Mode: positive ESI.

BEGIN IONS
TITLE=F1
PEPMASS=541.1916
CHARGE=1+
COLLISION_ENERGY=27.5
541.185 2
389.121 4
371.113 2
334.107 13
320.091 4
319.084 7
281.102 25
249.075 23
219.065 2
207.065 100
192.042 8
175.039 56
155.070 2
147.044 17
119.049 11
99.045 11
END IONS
Composition C25H33O13+; not identified further. Estimated probability 0.97.

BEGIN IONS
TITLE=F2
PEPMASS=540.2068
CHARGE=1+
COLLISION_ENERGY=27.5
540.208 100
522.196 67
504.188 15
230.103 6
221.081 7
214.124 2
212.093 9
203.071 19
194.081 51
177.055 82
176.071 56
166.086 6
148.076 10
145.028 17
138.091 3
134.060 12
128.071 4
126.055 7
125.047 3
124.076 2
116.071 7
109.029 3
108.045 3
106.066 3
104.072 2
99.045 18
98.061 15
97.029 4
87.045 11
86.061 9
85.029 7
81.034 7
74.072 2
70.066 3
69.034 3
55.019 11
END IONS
Composition C25H34NO12+; not identified further. Estimated probability 0.94.

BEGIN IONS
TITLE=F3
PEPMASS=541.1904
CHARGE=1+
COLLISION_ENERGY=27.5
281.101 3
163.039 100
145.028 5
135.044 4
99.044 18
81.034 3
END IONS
Composition C25H33O13+; not identified further. Estimated probability 0.92.

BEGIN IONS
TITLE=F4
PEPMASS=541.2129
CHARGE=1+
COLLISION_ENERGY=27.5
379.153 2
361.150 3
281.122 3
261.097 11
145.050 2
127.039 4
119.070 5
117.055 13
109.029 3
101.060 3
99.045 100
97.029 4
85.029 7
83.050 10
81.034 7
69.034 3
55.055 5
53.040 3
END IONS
Composition C22H37O15+; not identified further. Estimated probability 0.99.

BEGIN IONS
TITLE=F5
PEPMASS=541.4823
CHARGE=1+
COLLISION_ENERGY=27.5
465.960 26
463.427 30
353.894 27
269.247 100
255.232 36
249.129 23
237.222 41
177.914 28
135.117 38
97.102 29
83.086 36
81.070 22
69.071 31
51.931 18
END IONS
Composition C33H65O5+; not identified further. Estimated probability 0.97.

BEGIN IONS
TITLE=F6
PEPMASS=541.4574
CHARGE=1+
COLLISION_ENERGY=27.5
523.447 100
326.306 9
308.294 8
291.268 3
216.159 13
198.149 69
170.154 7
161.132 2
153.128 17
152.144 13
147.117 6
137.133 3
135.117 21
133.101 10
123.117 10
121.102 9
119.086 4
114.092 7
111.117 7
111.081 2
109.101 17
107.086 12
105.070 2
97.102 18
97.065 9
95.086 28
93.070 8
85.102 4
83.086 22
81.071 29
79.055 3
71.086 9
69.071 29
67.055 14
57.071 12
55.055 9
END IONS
Tentative composition C31H61N2O5+. Estimated probability 0.60.

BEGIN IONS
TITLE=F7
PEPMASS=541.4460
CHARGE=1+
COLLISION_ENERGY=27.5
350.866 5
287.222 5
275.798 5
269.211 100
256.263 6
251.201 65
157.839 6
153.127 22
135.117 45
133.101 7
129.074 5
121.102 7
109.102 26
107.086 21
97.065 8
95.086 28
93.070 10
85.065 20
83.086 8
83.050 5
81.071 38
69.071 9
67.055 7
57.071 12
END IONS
Likely formula C32H60O6 ([M+H]+, ion C32H61O6+). Estimated probability 0.82.

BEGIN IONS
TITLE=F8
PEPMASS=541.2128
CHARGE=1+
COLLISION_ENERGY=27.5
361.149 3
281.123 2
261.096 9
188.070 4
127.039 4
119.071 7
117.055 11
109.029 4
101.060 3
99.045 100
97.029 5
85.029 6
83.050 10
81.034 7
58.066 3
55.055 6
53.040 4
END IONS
Likely formula C22H36O15 ([M+H]+, ion C22H37O15+). Estimated probability 0.96.

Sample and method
Study organism: Coptis chinensis
Mass spectrometer: Q Exactive
Dataset: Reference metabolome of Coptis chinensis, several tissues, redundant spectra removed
